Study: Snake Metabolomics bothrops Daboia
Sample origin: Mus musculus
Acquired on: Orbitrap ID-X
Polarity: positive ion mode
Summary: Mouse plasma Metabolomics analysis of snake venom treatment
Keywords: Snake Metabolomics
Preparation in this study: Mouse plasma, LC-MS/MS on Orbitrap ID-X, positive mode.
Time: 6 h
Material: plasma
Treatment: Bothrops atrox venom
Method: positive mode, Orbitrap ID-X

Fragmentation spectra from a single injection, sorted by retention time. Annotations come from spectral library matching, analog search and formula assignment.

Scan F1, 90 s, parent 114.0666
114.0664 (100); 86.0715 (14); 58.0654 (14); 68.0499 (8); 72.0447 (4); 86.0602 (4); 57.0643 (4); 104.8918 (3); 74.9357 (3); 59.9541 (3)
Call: Likely formula C4H7N3O ([M+H]+, ion C4H8N3O+). Confidence 0.96.
Peaks: 58.0654 C3H8N+; 72.0447 C3H6NO+; 86.0715 C3H8N3+; 114.0664 C4H8N3O+ (precursor)
Candidates, with the chance of each: 35% Creatinine, CN1CC(=O)NC1=N as [M+H]+; 7% Creatine, CN(CC(=O)O)C(=N)N as [M+H-H2O]+; 3% 4-methyl-1,5-dihydro-1,2,4-triazin-6-one, CN1C=NNC(=O)C1 as [M+H]+; 55% other

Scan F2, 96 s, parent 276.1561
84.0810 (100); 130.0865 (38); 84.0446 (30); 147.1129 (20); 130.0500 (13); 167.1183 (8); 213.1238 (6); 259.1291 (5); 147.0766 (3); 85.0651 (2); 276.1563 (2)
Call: Level 2: C11H21N3O5 | [M+H]+ | NC(CCCCNC(=O)CCC(N)C(=O)O)C(=O)O.
Peaks: 84.0446 C4H6NO+; 84.0810 C5H10N+; 130.0500 C5H8NO3+; 130.0865 C6H12NO2+; 147.1129 C6H15N2O2+; 167.1183 C9H15N2O+; 213.1238 C10H17N2O3+; 259.1291 C11H19N2O5+; 276.1563 C11H22N3O5+ (precursor)

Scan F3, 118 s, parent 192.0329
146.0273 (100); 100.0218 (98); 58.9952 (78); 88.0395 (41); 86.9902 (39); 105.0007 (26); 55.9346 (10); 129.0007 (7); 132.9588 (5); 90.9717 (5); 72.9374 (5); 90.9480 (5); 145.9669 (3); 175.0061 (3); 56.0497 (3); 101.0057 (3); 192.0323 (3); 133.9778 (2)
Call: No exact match. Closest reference: a known compound, O=C(O)CC(NCCS)C(=O)O ([M+H]+ 194.0482), shifted by -2.0157 (-H2). (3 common, 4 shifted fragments) Ion C6H10NO4S+, neutral C6H9NO4S. The link is tentative.
Peaks: 58.9952 C2H3S+; 86.9902 C3H3OS+; 88.0395 C3H6NO2+; 100.0218 C4H6NS+; 105.0007 C3H5O2S+; 129.0007 C5H5O2S+; 146.0273 C5H8NO2S+; 192.0323 C6H10NO4S+ (precursor)

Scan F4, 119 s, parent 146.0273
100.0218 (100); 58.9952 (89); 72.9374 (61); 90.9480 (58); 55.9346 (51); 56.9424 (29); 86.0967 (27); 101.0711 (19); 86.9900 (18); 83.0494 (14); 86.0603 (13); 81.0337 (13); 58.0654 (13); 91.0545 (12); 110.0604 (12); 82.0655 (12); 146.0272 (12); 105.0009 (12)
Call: The ion is C5H8NO2S+. May be an in-source fragment. Confidence 1.00.
Peaks: 58.0654 C3H8N+; 58.9952 C2H3S+; 81.0337 C5H5O+; 82.0655 C5H8N+; 83.0494 C5H7O+; 86.0603 C4H8NO+; 86.9900 C3H3OS+; 100.0218 C4H6NS+; 105.0009 C3H5O2S+; 146.0272 C5H8NO2S+ (precursor)

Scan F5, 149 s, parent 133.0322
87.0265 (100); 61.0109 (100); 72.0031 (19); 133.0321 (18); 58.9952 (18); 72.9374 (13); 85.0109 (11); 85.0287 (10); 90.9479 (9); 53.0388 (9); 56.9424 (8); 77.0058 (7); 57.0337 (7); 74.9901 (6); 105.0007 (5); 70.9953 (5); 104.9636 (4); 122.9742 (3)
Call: Likely formula C5H8O2S ([M+H]+, ion C5H9O2S+). Confidence 0.91.
Peaks: 53.0388 C4H5+; 57.0337 C3H5O+; 58.9952 C2H3S+; 61.0109 C2H5S+; 70.9953 C3H3S+; 74.9901 C2H3OS+; 77.0058 C2H5OS+; 85.0109 C4H5S+; 85.0287 C4H5O2+; 87.0265 C4H7S+; 105.0007 C3H5O2S+; 133.0321 C5H9O2S+ (precursor)
Candidates for C5H8O2S [M+H]+, with the chance of each: 42% 3-methylsulfanyloxolan-2-one, CSC1CCOC1=O; 58% other

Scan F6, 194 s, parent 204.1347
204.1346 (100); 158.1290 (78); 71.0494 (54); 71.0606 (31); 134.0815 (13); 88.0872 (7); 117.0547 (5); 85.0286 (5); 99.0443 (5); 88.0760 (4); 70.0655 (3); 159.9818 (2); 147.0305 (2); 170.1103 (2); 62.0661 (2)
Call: Likely formula C8H17N3O3 ([M+H]+, ion C8H18N3O3+). Confidence 0.94.
Peaks: 70.0655 C4H8N+; 71.0494 C4H7O+; 71.0606 C3H7N2+; 85.0286 C4H5O2+; 88.0760 C4H10NO+; 88.0872 C3H10N3+; 99.0443 C5H7O2+; 117.0547 C5H9O3+; 134.0815 C5H12NO3+; 158.1290 C7H16N3O+; 204.1346 C8H18N3O3+ (precursor)
Candidates for C8H17N3O3 [M+H]+, with the chance of each: 22% CN=C(NC)NCCCC(O)C(=O)O (in silico); 78% other

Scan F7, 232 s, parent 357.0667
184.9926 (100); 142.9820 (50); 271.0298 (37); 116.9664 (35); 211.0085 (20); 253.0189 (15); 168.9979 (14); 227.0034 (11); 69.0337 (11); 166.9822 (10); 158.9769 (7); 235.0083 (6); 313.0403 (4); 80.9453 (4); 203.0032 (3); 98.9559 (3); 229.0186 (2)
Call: Level 4: C11H17O13+.
Peaks: 69.0337 C4H5O+; 142.9820 CH3O8+; 158.9769 CH3O9+; 166.9822 C3H3O8+; 168.9979 C3H5O8+; 184.9926 C3H5O9+; 211.0085 C5H7O9+; 227.0034 C5H7O10+; 235.0083 C7H7O9+; 253.0189 C7H9O10+; 271.0298 C7H11O11+; 313.0403 C9H13O12+

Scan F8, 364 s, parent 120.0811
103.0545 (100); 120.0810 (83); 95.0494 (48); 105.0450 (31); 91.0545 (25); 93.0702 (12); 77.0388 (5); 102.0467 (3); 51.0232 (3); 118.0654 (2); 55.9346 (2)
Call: The ion is C8H10N+. Confidence 1.00.
Peaks: 77.0388 C6H5+; 91.0545 C7H7+; 93.0702 C7H9+; 103.0545 C8H7+; 120.0810 C8H10N+ (precursor)

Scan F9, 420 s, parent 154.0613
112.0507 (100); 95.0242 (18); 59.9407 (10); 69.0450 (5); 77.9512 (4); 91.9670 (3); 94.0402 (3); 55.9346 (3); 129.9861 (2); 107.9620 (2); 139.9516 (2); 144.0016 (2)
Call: Likely formula C6H7N3O2 ([M+H]+, ion C6H8N3O2+). Confidence 0.97.
Peaks: 69.0450 C3H5N2+; 95.0242 C4H3N2O+; 112.0507 C4H6N3O+
Candidates for C6H7N3O2 [M+H]+, with the chance of each: 33% N-(2-oxo-1H-pyrimidin-6-yl)acetamide, CC(=O)Nc1ccnc(=O)[nH]1; 7% 1-acetyl-4-aminopyrimidin-2-one, CC(=O)n1ccc(N)nc1=O; 60% other

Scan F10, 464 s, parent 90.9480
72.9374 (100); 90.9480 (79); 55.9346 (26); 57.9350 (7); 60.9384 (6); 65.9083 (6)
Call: Not annotated.

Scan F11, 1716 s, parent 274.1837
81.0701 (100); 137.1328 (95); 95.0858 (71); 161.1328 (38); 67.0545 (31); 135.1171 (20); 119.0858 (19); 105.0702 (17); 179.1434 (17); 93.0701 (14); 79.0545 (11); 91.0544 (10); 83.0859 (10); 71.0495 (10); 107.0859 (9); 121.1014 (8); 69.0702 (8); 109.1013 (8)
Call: Best ion formula, uncertain: C14H28NO2S+. Confidence 0.71.
Peaks: 67.0545 C5H7+; 69.0702 C5H9+; 71.0495 C4H7O+; 79.0545 C6H7+; 81.0701 C6H9+; 83.0859 C6H11+; 91.0544 C7H7+; 93.0701 C7H9+; 95.0858 C7H11+; 105.0702 C8H9+; 107.0859 C8H11+; 109.1013 C8H13+; 119.0858 C9H11+; 121.1014 C9H13+; 135.1171 C10H15+; 137.1328 C10H17+; 161.1328 C12H17+; 179.1434 C12H19O+

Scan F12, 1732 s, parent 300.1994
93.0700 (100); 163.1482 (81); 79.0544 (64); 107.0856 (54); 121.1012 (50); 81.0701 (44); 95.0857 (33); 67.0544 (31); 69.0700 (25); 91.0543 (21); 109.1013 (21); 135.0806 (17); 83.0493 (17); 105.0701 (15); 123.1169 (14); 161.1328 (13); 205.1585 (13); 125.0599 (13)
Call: The ion is C16H30NO2S+. Confidence 0.93.
Peaks: 67.0544 C5H7+; 69.0700 C5H9+; 79.0544 C6H7+; 81.0701 C6H9+; 83.0493 C5H7O+; 91.0543 C7H7+; 93.0700 C7H9+; 95.0857 C7H11+; 105.0701 C8H9+; 107.0856 C8H11+; 109.1013 C8H13+; 121.1012 C9H13+; 123.1169 C9H15+; 125.0599 C7H9O2+; 135.0806 C9H11O+; 161.1328 C12H17+; 163.1482 C12H19+; 205.1585 C14H21O+

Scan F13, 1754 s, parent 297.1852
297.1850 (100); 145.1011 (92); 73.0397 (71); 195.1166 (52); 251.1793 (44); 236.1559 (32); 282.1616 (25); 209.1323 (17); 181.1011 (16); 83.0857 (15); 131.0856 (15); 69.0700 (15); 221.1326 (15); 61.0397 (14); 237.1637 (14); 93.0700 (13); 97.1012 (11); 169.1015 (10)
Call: The ion is C20H25O2+. Confidence 0.98.
Peaks: 69.0700 C5H9+; 83.0857 C6H11+; 93.0700 C7H9+; 97.1012 C7H13+; 131.0856 C10H11+; 145.1011 C11H13+; 169.1015 C13H13+; 181.1011 C14H13+; 195.1166 C15H15+; 209.1323 C16H17+; 221.1326 C17H17+; 236.1559 C18H20+•; 237.1637 C18H21+; 251.1793 C19H23+; 282.1616 C19H22O2+•; 297.1850 C20H25O2+ (precursor)
Candidates for C20H28O4 [M+H-2H2O]+, with the chance of each: 10% CC(C)(O)c1ccc2c(c1)C(O)CC1C(C)(C(=O)O)CCCC21C; 90% other

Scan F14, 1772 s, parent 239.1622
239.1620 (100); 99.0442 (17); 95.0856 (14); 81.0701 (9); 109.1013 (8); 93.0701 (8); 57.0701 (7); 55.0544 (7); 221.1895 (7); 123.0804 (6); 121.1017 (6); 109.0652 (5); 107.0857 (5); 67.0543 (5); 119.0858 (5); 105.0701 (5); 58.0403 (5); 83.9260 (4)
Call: Likely formula C12H24O3 ([M+Na]+, ion C12H24NaO3+). Likely class: Fatty Acyls. Confidence 0.90.
Peaks: 55.0544 C4H7+; 57.0701 C4H9+; 67.0543 C5H7+; 81.0701 C6H9+; 93.0701 C7H9+; 95.0856 C7H11+; 99.0442 C5H7O2+; 105.0701 C8H9+; 107.0857 C8H11+; 109.0652 C7H9O+; 109.1013 C8H13+; 119.0858 C9H11+; 121.1017 C9H13+; 123.0804 C8H11O+; 239.1620 C12H24NaO3+ (precursor)
Candidates for C12H24O3 [M+Na]+, with the chance of each: 5% 12-Hydroxy lauric acid, O=C(O)CCCCCCCCCCCO; 4% 3-hydroxylauric acid, CCCCCCCCCC(O)CC(=O)O; 3% 2-hydroxyoctyl butanoate, CCCCCCC(O)COC(=O)CCC; 88% other

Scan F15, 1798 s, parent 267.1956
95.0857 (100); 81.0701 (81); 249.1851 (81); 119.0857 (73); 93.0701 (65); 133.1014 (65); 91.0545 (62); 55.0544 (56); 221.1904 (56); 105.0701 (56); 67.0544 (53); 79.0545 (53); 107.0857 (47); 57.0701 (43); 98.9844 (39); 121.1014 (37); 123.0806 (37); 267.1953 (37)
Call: The ion is C16H27O3+. Confidence 1.00.
Peaks: 55.0544 C4H7+; 57.0701 C4H9+; 67.0544 C5H7+; 79.0545 C6H7+; 81.0701 C6H9+; 91.0545 C7H7+; 93.0701 C7H9+; 95.0857 C7H11+; 105.0701 C8H9+; 107.0857 C8H11+; 119.0857 C9H11+; 121.1014 C9H13+; 123.0806 C8H11O+; 133.1014 C10H13+; 221.1904 C15H25O+; 249.1851 C16H25O2+; 267.1953 C16H27O3+ (precursor)
Candidates for C16H26O3 [M+H]+, with the chance of each: 8% COC(=O)C=C(C)CCC=C(C)CCC1OC1(C)C; 92% other

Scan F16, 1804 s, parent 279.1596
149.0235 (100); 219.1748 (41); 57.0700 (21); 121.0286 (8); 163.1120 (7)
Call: Likely formula C16H22O4 ([M+H]+, ion C16H23O4+). Likely class: Benzene and substituted derivatives. Confidence 1.00.
Peaks: 57.0700 C4H9+; 121.0286 C7H5O2+; 149.0235 C8H5O3+; 163.1120 C11H15O+
Candidates for C16H22O4 [M+H]+, with the chance of each: 30% Dibutyl phthalate, CCCCOC(=O)c1ccccc1C(=O)OCCCC; 17% Diisobutyl phthalate, CC(C)COC(=O)c1ccccc1C(=O)OCC(C)C; 3% O=C1CCC2(CC1)OOC1(O2)C2CC3CC(C2)CC1C3; 50% other

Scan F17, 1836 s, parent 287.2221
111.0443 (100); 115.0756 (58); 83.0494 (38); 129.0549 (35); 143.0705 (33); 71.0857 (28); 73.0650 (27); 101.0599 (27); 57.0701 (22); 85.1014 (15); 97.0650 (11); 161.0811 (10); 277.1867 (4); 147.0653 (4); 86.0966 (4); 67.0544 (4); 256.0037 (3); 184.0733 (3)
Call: Likely formula C16H30O4 ([M+H]+, ion C16H31O4+). Likely class: Fatty Acyls. Confidence 1.00.
Peaks: 57.0701 C4H9+; 71.0857 C5H11+; 73.0650 C4H9O+; 83.0494 C5H7O+; 85.1014 C6H13+; 97.0650 C6H9O+; 101.0599 C5H9O2+; 111.0443 C6H7O2+; 115.0756 C6H11O2+; 129.0549 C6H9O3+; 143.0705 C7H11O3+; 161.0811 C7H13O4+
Candidates for C16H30O4 [M+H]+, with the chance of each: 33% 1-O-methyl 6-O-nonyl hexanedioate, CCCCCCCCCOC(=O)CCCCC(=O)OC; 18% 7-nonoxy-7-oxoheptanoic acid, CCCCCCCCCOC(=O)CCCCCC(=O)O; 49% other

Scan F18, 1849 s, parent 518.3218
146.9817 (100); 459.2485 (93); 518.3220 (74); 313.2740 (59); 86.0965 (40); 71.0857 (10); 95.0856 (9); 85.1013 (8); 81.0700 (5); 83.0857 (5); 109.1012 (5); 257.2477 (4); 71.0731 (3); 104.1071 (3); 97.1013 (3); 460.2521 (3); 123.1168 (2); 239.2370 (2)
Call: The ion is C24H50NNaO7P+. Confidence 1.00.
Peaks: 71.0857 C5H11+; 81.0700 C6H9+; 83.0857 C6H11+; 85.1013 C6H13+; 86.0965 C5H12N+; 95.0856 C7H11+; 109.1012 C8H13+; 146.9817 C2H5NaO4P+; 313.2740 C19H37O3+; 459.2485 C21H41NaO7P+; 518.3220 C24H50NNaO7P+ (precursor)

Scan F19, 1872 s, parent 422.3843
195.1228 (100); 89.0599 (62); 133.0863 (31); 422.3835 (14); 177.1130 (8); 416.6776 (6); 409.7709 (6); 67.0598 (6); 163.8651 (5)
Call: Likely formula C23H48O5 ([M+NH4]+, ion C23H52NO5+). Confidence 0.92.
Peaks: 195.1228 C8H19O5+; 422.3835 C23H52NO5+ (precursor)
Candidates for C23H48O5 [M+NH4]+, with the chance of each: 48% 2-[2-[2-(2-pentadecoxyethoxy)ethoxy]ethoxy]ethanol, CCCCCCCCCCCCCCCOCCOCCOCCOCCO; 52% other

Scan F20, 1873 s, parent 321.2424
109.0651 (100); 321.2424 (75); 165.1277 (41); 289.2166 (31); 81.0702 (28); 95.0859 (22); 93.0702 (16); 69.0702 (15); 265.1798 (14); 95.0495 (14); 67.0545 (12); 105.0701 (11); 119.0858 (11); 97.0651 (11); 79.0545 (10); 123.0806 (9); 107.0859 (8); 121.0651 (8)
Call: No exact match. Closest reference: FA 18:3 methyl ester ([M+H]+ 293.2475), shifted by +27.9949 (+CO). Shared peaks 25, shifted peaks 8. Likely C20H32O3, observed as [M+H]+. The link is tentative.
Peaks: 67.0545 C5H7+; 69.0702 C5H9+; 79.0545 C6H7+; 81.0702 C6H9+; 93.0702 C7H9+; 95.0495 C6H7O+; 95.0859 C7H11+; 97.0651 C6H9O+; 105.0701 C8H9+; 107.0859 C8H11+; 109.0651 C7H9O+; 119.0858 C9H11+; 121.0651 C8H9O+; 123.0806 C8H11O+; 165.1277 C11H17O+; 289.2166 C19H29O2+; 321.2424 C20H33O3+ (precursor)

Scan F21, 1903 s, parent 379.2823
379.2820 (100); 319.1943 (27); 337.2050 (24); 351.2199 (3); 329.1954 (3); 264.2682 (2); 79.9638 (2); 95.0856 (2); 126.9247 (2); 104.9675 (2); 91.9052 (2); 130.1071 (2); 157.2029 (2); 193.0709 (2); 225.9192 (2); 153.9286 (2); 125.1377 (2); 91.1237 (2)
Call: Not annotated.

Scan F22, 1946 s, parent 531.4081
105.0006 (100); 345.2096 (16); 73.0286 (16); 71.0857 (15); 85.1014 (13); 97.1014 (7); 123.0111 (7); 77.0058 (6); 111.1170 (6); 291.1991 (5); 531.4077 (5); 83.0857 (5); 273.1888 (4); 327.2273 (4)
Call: C30H58O5S, [M+H]+: CCCCCCCCCCCCOC(=O)CCSCCC(=O)OCCCCCCC(O)CCCCC or an isomer (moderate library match). Chain isomers are possible.
Peaks: 71.0857 C5H11+; 73.0286 C3H5O2+; 77.0058 C2H5OS+; 83.0857 C6H11+; 85.1014 C6H13+; 97.1014 C7H13+; 105.0006 C3H5O2S+; 111.1170 C8H15+; 123.0111 C3H7O3S+; 273.1888 C15H29O2S+; 291.1991 C15H31O3S+; 345.2096 C18H33O4S+; 531.4077 C30H59O5S+ (precursor)

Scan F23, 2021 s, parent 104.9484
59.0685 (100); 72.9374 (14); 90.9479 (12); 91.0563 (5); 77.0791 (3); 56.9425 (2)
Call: No annotation.

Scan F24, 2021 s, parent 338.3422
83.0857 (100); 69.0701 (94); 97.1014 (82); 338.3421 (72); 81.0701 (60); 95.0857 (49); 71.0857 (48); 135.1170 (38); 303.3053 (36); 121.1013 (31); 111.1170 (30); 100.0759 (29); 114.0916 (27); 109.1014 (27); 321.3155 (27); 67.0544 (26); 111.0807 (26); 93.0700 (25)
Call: Lipid FA 22:1 amide (C22H43NO, [M+H]+), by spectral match.
Peaks: 67.0544 C5H7+; 69.0701 C5H9+; 71.0857 C5H11+; 81.0701 C6H9+; 83.0857 C6H11+; 93.0700 C7H9+; 95.0857 C7H11+; 97.1014 C7H13+; 100.0759 C5H10NO+; 109.1014 C8H13+; 111.0807 C7H11O+; 111.1170 C8H15+; 114.0916 C6H12NO+; 121.1013 C9H13+; 135.1170 C10H15+; 303.3053 C22H39+; 321.3155 C22H41O+; 338.3421 C22H44NO+ (precursor)
